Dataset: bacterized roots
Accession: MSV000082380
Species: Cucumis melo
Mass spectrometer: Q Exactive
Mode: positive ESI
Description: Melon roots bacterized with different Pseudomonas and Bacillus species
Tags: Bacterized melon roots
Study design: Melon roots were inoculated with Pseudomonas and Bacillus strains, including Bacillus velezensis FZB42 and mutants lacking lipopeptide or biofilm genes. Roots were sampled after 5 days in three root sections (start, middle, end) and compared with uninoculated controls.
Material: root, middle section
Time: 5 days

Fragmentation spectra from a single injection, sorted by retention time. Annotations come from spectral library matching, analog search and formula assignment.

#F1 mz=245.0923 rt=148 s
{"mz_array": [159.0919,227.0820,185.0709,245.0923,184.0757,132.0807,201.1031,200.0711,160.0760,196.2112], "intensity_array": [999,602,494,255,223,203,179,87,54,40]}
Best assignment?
The ion is C13H13N2O3+.
Peaks:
- 132.0807 = C9H10N+
- 159.0919 = C10H11N2+ (C3H2O3 lost)
- 160.0760 = C10H10NO+ (C3H3NO2 lost)
- 184.0757 = C12H10NO+ (CH3NO2 lost)
- 185.0709 = C11H9N2O+ (C2H4O2 lost)
- 200.0711 = C12H10NO2+ (CH3NO lost)
- 201.1031 = C12H13N2O+ (CO2 lost)
- 227.0820 = C13H11N2O2+ (H2O lost)
- 245.0923 = C13H13N2O3+ precursor

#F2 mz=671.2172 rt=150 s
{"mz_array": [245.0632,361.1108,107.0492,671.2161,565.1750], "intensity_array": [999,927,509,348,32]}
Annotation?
Likely formula C28H40O17 ([M+Na]+, ion C28H40NaO17+).
Peaks:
- 107.0492 = C7H7O+
- 245.0632 = C8H14NaO7+
- 361.1108 = C13H22NaO10+
- 671.2161 = C28H40NaO17+ precursor

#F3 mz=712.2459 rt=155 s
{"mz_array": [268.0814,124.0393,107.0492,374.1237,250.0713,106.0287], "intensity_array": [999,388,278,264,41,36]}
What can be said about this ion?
Formula only (level 4): ion C32H42NO17+; adduct uncertain.
Peaks:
- 107.0492 = C7H7O+
- 250.0713 = C12H12NO5+
- 268.0814 = C12H14NO6+
- 374.1237 = C19H20NO7+

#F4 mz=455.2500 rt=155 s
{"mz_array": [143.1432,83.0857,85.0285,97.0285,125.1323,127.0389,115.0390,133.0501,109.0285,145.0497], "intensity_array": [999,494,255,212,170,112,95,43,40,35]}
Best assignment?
The ion is C20H39O11+.
Peaks:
- 83.0857 = C6H11+
- 85.0285 = C4H5O2+
- 97.0285 = C5H5O2+
- 115.0390 = C5H7O3+
- 125.1323 = C9H17+
- 127.0389 = C6H7O3+
- 133.0501 = C5H9O4+
- 143.1432 = C9H19O+

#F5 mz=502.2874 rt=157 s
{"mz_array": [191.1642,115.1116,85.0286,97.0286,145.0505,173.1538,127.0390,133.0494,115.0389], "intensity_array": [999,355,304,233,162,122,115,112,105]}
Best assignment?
Likely formula C21H40O12 ([M+NH4]+, ion C21H44NO12+).
Peaks:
- 85.0286 = C4H5O2+
- 97.0286 = C5H5O2+
- 115.0389 = C5H7O3+
- 115.1116 = C7H15O+
- 127.0390 = C6H7O3+
- 133.0494 = C5H9O4+
- 145.0505 = C6H9O4+
- 173.1538 = C10H21O2+
- 191.1642 = C10H23O3+

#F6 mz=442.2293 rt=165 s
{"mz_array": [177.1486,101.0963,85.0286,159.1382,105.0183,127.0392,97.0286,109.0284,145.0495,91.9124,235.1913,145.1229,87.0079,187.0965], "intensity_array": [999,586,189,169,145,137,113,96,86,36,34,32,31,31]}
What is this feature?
Likely formula C18H32O11 ([M+NH4]+, ion C18H36NO11+).
Peaks:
- 85.0286 = C4H5O2+
- 97.0286 = C5H5O2+
- 101.0963 = C6H13O+
- 105.0183 = C3H5O4+
- 109.0284 = C6H5O2+
- 127.0392 = C6H7O3+
- 145.0495 = C6H9O4+
- 159.1382 = C9H19O2+
- 177.1486 = C9H21O3+

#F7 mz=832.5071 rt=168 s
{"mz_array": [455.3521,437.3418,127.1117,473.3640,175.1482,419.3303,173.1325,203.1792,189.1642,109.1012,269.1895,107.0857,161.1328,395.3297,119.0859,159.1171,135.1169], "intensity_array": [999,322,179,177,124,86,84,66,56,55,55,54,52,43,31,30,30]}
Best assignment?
Likely formula C42H70O15 ([M+NH4]+, ion C42H74NO15+).
Peaks:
- 107.0857 = C8H11+
- 109.1012 = C8H13+
- 127.1117 = C8H15O+
- 161.1328 = C12H17+
- 173.1325 = C13H17+
- 175.1482 = C13H19+
- 189.1642 = C14H21+
- 203.1792 = C15H23+
- 269.1895 = C19H25O+
- 395.3297 = C28H43O+
- 419.3303 = C30H43O+
- 437.3418 = C30H45O2+
- 455.3521 = C30H47O3+
- 473.3640 = C30H49O4+

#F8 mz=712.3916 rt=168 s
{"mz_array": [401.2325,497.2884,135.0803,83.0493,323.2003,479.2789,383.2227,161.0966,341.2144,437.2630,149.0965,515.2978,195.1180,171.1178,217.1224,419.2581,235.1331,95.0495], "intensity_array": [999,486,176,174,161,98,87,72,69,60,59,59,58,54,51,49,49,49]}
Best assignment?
Likely formula C36H54O13 ([M+NH4]+, ion C36H58NO13+). Likely class: Steroids and steroid derivatives.
Peaks:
- 83.0493 = C5H7O+
- 95.0495 = C6H7O+
- 135.0803 = C9H11O+
- 149.0965 = C10H13O+
- 161.0966 = C11H13O+
- 171.1178 = C13H15+
- 217.1224 = C14H17O2+
- 235.1331 = C14H19O3+
- 323.2003 = C22H27O2+
- 383.2227 = C24H31O4+
- 401.2325 = C24H33O5+

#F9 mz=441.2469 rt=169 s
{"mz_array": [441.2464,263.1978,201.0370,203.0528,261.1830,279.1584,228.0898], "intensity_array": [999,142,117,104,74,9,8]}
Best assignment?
Likely formula C21H38O8 ([M+Na]+, ion C21H38NaO8+).
Peaks:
- 201.0370 = C6H10NaO6+
- 203.0528 = C6H12NaO6+
- 261.1830 = C15H26NaO2+
- 263.1978 = C15H28NaO2+
- 441.2464 = C21H38NaO8+ precursor

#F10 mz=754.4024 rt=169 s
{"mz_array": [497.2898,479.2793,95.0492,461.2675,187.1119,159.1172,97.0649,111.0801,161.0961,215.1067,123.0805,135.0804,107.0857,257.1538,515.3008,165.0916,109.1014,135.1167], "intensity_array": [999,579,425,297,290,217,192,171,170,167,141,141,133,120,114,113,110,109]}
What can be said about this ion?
Level 3: related to the [M+NH4]+ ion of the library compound, CC(=O)OC(C)(C)C=CC(=O)C(C)(O)C1C(O)CC2(C)C3CC=C4C(C=C(OC5OC(CO)C(O)C(O)C5O)C(=O)C4(C)C)C3(C)C(=O)CC12C, with +H2O (+18.0106 Da). That gives C38H60NO14+. The scaffold is a hypothesis.
Peaks:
- 95.0492 = C6H7O+
- 97.0649 = C6H9O+
- 107.0857 = C8H11+
- 109.1014 = C8H13+
- 111.0801 = C7H11O+
- 123.0805 = C8H11O+
- 135.0804 = C9H11O+
- 159.1172 = C12H15+
- 161.0961 = C11H13O+
- 165.0916 = C10H13O2+
- 187.1119 = C13H15O+
- 497.2898 = C30H41O6+
- 515.3008 = C30H43O7+

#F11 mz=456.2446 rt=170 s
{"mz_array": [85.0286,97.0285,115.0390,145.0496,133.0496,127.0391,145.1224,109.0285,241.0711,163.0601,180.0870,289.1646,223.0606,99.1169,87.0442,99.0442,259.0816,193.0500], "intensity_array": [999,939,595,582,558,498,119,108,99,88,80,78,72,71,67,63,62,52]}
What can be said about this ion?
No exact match. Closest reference: 3-Hexenylvicianoside, CCC=CCCOC1OC(COC2OCC(O)C(O)C2O)C(O)C(O)C1O ([M+NH4]+ 412.2177), shifted by +44.0262 (+C2H4O). Likely C19H34O11, observed as [M+NH4]+. The scaffold is a hypothesis.
Peaks:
- 85.0286 = C4H5O2+
- 97.0285 = C5H5O2+
- 99.0442 = C5H7O2+
- 109.0285 = C6H5O2+
- 115.0390 = C5H7O3+
- 127.0391 = C6H7O3+
- 133.0496 = C5H9O4+
- 145.0496 = C6H9O4+
- 145.1224 = C8H17O2+
- 163.0601 = C6H11O5+
- 193.0500 = C10H9O4+
- 223.0606 = C11H11O5+
- 241.0711 = C11H13O6+
- 289.1646 = C14H25O6+

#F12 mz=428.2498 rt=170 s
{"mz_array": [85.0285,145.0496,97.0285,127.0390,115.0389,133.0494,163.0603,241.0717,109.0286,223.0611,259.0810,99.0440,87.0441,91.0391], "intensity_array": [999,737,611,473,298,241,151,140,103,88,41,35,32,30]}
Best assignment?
Likely formula C18H34O10 ([M+NH4]+, ion C18H38NO10+). Likely class: Fatty Acyls.
Peaks:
- 85.0285 = C4H5O2+
- 97.0285 = C5H5O2+
- 109.0286 = C6H5O2+
- 115.0389 = C5H7O3+
- 127.0390 = C6H7O3+
- 133.0494 = C5H9O4+
- 145.0496 = C6H9O4+
- 163.0603 = C6H11O5+
- 223.0611 = C11H11O5+

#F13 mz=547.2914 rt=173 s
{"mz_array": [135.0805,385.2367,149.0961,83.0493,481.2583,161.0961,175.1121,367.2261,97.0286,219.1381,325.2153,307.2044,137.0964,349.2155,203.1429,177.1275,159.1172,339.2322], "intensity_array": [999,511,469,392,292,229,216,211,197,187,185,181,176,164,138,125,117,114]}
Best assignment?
The ion is C30H43O9+.
Peaks:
- 83.0493 = C5H7O+
- 97.0286 = C5H5O2+
- 135.0805 = C9H11O+
- 137.0964 = C9H13O+
- 149.0961 = C10H13O+
- 159.1172 = C12H15+
- 161.0961 = C11H13O+
- 175.1121 = C12H15O+
- 177.1275 = C12H17O+
- 203.1429 = C14H19O+
- 219.1381 = C14H19O2+
- 307.2044 = C22H27O+
- 325.2153 = C22H29O2+
- 339.2322 = C23H31O2+
- 349.2155 = C24H29O2+
- 367.2261 = C24H31O3+
- 385.2367 = C24H33O4+
- 481.2583 = C29H37O6+ (CH6O3 lost)

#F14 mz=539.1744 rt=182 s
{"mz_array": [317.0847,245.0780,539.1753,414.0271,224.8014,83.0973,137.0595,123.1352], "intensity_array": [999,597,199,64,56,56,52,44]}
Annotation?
Likely formula C23H32O13 ([M+Na]+, ion C23H32NaO13+).
Peaks:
- 137.0595 = C8H9O2+
- 245.0780 = C12H14NaO4+
- 317.0847 = C11H18NaO9+
- 539.1753 = C23H32NaO13+ precursor

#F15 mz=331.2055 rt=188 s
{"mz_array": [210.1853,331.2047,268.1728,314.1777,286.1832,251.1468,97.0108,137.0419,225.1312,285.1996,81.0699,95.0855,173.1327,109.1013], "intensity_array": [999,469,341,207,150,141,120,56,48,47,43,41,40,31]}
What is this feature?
The ion is C16H31N2O3S+.
Peaks:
- 81.0699 = C6H9+
- 95.0855 = C7H11+
- 97.0108 = C5H5S+
- 137.0419 = C8H9S+
- 210.1853 = C13H24NO+
- 225.1312 = C13H21OS+
- 251.1468 = C15H23OS+ (CH8N2O2 lost)
- 268.1728 = C15H26NOS+ (CH5NO2 lost)
- 285.1996 = C15H29N2OS+ (CH2O2 lost)
- 286.1832 = C15H28NO2S+ (CH3NO lost)
- 314.1777 = C16H28NO3S+ (NH3 lost)
- 331.2047 = C16H31N2O3S+ precursor

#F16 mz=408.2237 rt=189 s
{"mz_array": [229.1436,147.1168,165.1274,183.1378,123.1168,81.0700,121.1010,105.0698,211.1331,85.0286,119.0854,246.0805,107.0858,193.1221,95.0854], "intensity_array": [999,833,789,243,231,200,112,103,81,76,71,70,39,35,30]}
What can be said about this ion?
Likely formula C18H30O9 ([M+NH4]+, ion C18H34NO9+).
Peaks:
- 81.0700 = C6H9+
- 85.0286 = C4H5O2+
- 105.0698 = C8H9+
- 119.0854 = C9H11+
- 121.1010 = C9H13+
- 123.1168 = C9H15+
- 147.1168 = C11H15+
- 165.1274 = C11H17O+
- 183.1378 = C11H19O2+
- 211.1331 = C12H19O3+
- 229.1436 = C12H21O4+

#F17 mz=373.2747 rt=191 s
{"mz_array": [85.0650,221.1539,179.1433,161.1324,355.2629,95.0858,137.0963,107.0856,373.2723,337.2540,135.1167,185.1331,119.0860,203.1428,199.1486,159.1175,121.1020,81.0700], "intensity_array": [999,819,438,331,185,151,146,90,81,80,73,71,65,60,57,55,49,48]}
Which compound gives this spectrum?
The ion is C24H37O3+.
Peaks:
- 81.0700 = C6H9+
- 85.0650 = C5H9O+
- 95.0858 = C7H11+
- 107.0856 = C8H11+
- 119.0860 = C9H11+
- 121.1020 = C9H13+
- 135.1167 = C10H15+
- 137.0963 = C9H13O+
- 159.1175 = C12H15+
- 161.1324 = C12H17+
- 179.1433 = C12H19O+
- 185.1331 = C14H17+
- 199.1486 = C15H19+
- 203.1428 = C14H19O+
- 221.1539 = C14H21O2+
- 337.2540 = C24H33O+ (2 H2O lost)
- 355.2629 = C24H35O2+ (H2O lost)
- 373.2723 = C24H37O3+ precursor

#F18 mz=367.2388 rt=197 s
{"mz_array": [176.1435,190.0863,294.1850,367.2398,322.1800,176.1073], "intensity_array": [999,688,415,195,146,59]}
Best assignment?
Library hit: 2-Benzyl-2-dimethylamino-1-(4-morpholinophenyl)-1-butanone; C23H30N2O2; [M+H]+; CCC(Cc1ccccc1)(C(=O)c1ccc(N2CCOCC2)cc1)N(C)C.
Peaks:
- 176.1073 = C11H14NO+
- 176.1435 = C12H18N+ (*C(CC)(Cc1ccccc1)N(C)C)
- 190.0863 = C11H12NO2+ (*C(=O)c1ccc(N2CCOCC2)cc1)
- 294.1850 = C20H24NO+ (C3H7NO lost)
- 322.1800 = C21H24NO2+ (C2H7N lost)
- 367.2398 = C23H31N2O2+ precursor

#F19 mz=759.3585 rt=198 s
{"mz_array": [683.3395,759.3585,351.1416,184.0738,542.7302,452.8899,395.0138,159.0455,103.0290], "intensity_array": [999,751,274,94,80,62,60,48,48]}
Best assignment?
Likely formula C38H56O14 ([M+Na]+, ion C38H56NaO14+).
Structure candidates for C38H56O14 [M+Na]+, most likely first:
- 6% CC(=O)OC(C)(C)C=CC(=O)C(C)(O)C1C(O)CC2(C)C3CC=C4C(CC(OC5OC(CO)C(O)C(O)C5O)C(=O)C4(C)C)C3(CO)C(=O)CC12C
- 4% CC(C)(C=CC(=O)C(C)(O)C1C(O)CC2(C)C3CC=C4C(CC(OC5OC(CO)C(O)C(O)C5O)C(=O)C4(C)C)C3(C)C(=O)CC12C)OC(=O)CO (in silico)
- 90% not listed
Peaks:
- 351.1416 = C16H24NaO7+
- 683.3395 = C36H52NaO11+ (C2H4O3 lost)
- 759.3585 = C38H56NaO14+ precursor

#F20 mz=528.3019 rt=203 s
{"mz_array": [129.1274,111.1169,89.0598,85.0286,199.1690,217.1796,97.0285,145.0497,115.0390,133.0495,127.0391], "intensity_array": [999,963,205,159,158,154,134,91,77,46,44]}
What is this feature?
Likely formula C23H42O12 ([M+NH4]+, ion C23H46NO12+). Likely class: Fatty Acyls.
Peaks:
- 85.0286 = C4H5O2+
- 89.0598 = C4H9O2+
- 97.0285 = C5H5O2+
- 111.1169 = C8H15+
- 115.0390 = C5H7O3+
- 127.0391 = C6H7O3+
- 129.1274 = C8H17O+
- 133.0495 = C5H9O4+
- 145.0497 = C6H9O4+
- 199.1690 = C12H23O2+
- 217.1796 = C12H25O3+

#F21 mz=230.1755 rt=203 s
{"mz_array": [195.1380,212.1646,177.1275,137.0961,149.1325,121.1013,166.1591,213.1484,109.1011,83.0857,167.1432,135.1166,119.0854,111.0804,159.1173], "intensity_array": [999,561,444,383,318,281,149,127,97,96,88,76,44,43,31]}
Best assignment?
The ion is C12H24NO3+.
Peaks:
- 83.0857 = C6H11+
- 109.1011 = C8H13+
- 111.0804 = C7H11O+
- 119.0854 = C9H11+
- 121.1013 = C9H13+
- 135.1166 = C10H15+ (C2H9NO3 lost)
- 137.0961 = C9H13O+ (C3H11NO2 lost)
- 149.1325 = C11H17+ (CH7NO3 lost)
- 166.1591 = C11H20N+ (CH2O2 + H2O lost)
- 167.1432 = C11H19O+ (CH5NO2 lost)
- 177.1275 = C12H17O+ (2 H2O + NH3 lost)
- 195.1380 = C12H19O2+ (H2O + NH3 lost)
- 212.1646 = C12H22NO2+ (H2O lost)
- 213.1484 = C12H21O3+ (NH3 lost)

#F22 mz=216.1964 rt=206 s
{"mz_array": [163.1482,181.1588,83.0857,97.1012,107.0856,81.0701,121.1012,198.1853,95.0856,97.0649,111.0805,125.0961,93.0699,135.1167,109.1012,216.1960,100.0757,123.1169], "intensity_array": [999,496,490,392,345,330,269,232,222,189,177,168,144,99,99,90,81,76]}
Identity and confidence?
The ion is C12H26NO2+.
Peaks:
- 81.0701 = C6H9+
- 83.0857 = C6H11+
- 93.0699 = C7H9+
- 95.0856 = C7H11+
- 97.0649 = C6H9O+
- 97.1012 = C7H13+
- 100.0757 = C5H10NO+
- 107.0856 = C8H11+
- 109.1012 = C8H13+
- 111.0805 = C7H11O+
- 121.1012 = C9H13+ (C3H13NO2 lost)
- 123.1169 = C9H15+ (C3H11NO2 lost)
- 135.1167 = C10H15+ (C2H11NO2 lost)
- 163.1482 = C12H19+ (2 H2O + NH3 lost)
- 181.1588 = C12H21O+ (H2O + NH3 lost)
- 198.1853 = C12H24NO+ (H2O lost)
- 216.1960 = C12H26NO2+ precursor

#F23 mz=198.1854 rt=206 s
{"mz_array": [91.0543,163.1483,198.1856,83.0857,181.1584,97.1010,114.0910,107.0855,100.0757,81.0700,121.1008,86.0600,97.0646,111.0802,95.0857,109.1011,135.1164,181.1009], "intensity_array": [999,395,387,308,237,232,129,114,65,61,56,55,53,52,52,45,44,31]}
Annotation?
The ion is C12H24NO+. Likely class: Fatty Acyls. Co-elutes with F22, which gives this ion as a fragment: possibly formed in the source.
Peaks:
- 81.0700 = C6H9+
- 83.0857 = C6H11+
- 86.0600 = C4H8NO+
- 91.0543 = C7H7+
- 95.0857 = C7H11+
- 97.0646 = C6H9O+
- 97.1010 = C7H13+
- 100.0757 = C5H10NO+ (C7H14 lost)
- 107.0855 = C8H11+ (C4H13NO lost)
- 109.1011 = C8H13+ (C4H11NO lost)
- 111.0802 = C7H11O+ (C5H13N lost)
- 114.0910 = C6H12NO+ (C6H12 lost)
- 121.1008 = C9H13+ (C3H11NO lost)
- 135.1164 = C10H15+ (C2H9NO lost)
- 163.1483 = C12H19+ (H2O + NH3 lost)
- 181.1584 = C12H21O+ (NH3 lost)
- 198.1856 = C12H24NO+ precursor

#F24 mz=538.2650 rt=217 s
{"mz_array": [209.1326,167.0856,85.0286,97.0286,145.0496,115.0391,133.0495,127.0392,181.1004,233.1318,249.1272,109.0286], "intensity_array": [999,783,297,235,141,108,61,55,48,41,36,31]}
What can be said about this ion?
Likely formula C27H36O10 ([M+NH4]+, ion C27H40NO10+).
Peaks:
- 85.0286 = C4H5O2+
- 97.0286 = C5H5O2+
- 115.0391 = C5H7O3+
- 127.0392 = C6H7O3+
- 133.0495 = C5H9O4+
- 145.0496 = C6H9O4+
- 167.0856 = C13H11+
- 181.1004 = C14H13+
- 209.1326 = C16H17+
- 233.1318 = C18H17+

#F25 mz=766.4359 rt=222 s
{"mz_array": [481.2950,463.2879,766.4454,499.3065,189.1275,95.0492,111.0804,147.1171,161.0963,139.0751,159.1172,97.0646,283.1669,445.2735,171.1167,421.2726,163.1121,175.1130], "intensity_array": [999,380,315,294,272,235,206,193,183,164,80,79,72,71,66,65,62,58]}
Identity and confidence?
Likely formula C40H60O13 ([M+NH4]+, ion C40H64NO13+).
Peaks:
- 95.0492 = C6H7O+
- 97.0646 = C6H9O+
- 111.0804 = C7H11O+
- 139.0751 = C8H11O2+
- 147.1171 = C11H15+
- 159.1172 = C12H15+
- 161.0963 = C11H13O+
- 163.1121 = C11H15O+
- 171.1167 = C13H15+
- 189.1275 = C13H17O+
- 421.2726 = C28H37O3+
- 481.2950 = C30H41O5+
- 499.3065 = C30H43O6+
- 766.4454 = C40H64NO13+ precursor

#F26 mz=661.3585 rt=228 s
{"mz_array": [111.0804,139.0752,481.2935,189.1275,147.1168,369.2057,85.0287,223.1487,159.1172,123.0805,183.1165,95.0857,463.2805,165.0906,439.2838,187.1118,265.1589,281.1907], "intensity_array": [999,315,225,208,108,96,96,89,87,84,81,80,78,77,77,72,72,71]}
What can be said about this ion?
The ion is C36H53O11+.
Peaks:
- 85.0287 = C4H5O2+
- 95.0857 = C7H11+
- 111.0804 = C7H11O+
- 123.0805 = C8H11O+
- 139.0752 = C8H11O2+
- 147.1168 = C11H15+
- 159.1172 = C12H15+
- 165.0906 = C10H13O2+
- 183.1165 = C14H15+
- 187.1118 = C13H15O+
- 189.1275 = C13H17O+
- 223.1487 = C17H19+
- 265.1589 = C19H21O+
- 281.1907 = C20H25O+
- 369.2057 = C23H29O4+
- 439.2838 = C28H39O4+
- 481.2935 = C30H41O5+

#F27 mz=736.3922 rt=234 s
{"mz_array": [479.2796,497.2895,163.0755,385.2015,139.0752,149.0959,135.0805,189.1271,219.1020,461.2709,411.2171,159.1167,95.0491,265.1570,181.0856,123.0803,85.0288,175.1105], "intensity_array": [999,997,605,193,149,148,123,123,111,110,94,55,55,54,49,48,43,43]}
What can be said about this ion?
Likely formula C38H54O13 ([M+NH4]+, ion C38H58NO13+).
Peaks:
- 85.0288 = C4H5O2+
- 95.0491 = C6H7O+
- 123.0803 = C8H11O+
- 135.0805 = C9H11O+
- 139.0752 = C8H11O2+
- 149.0959 = C10H13O+
- 159.1167 = C12H15+
- 163.0755 = C10H11O2+
- 181.0856 = C10H13O3+
- 189.1271 = C13H17O+
- 219.1020 = C13H15O3+
- 385.2015 = C23H29O5+
- 411.2171 = C25H31O5+
- 479.2796 = C30H39O5+
- 497.2895 = C30H41O6+

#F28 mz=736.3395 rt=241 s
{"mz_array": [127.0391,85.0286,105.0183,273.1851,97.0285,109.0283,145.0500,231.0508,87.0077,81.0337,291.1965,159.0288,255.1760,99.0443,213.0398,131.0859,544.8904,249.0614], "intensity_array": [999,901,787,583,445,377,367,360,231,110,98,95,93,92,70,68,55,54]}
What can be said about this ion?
Level 4: C33H50O17 | [M+NH4]+.
Peaks:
- 81.0337 = C5H5O+
- 85.0286 = C4H5O2+
- 87.0077 = C3H3O3+
- 97.0285 = C5H5O2+
- 99.0443 = C5H7O2+
- 105.0183 = C3H5O4+
- 109.0283 = C6H5O2+
- 127.0391 = C6H7O3+
- 131.0859 = C10H11+
- 145.0500 = C6H9O4+
- 159.0288 = C6H7O5+
- 213.0398 = C9H9O6+
- 231.0508 = C9H11O7+
- 249.0614 = C9H13O8+
- 273.1851 = C18H25O2+
- 291.1965 = C18H27O3+

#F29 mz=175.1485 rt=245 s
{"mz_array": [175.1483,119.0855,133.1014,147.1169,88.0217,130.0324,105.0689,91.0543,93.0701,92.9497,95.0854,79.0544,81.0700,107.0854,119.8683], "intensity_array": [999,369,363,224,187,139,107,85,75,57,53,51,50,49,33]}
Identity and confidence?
The ion is C13H19+. May be an in-source fragment.
Peaks:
- 79.0544 = C6H7+ (C7H12 lost)
- 81.0700 = C6H9+ (C7H10 lost)
- 91.0543 = C7H7+ (C6H12 lost)
- 93.0701 = C7H9+ (C6H10 lost)
- 95.0854 = C7H11+ (C6H8 lost)
- 107.0854 = C8H11+ (C5H8 lost)
- 119.0855 = C9H11+ (C4H8 lost)
- 133.1014 = C10H13+ (C3H6 lost)
- 147.1169 = C11H15+ (C2H4 lost)
- 175.1483 = C13H19+ precursor
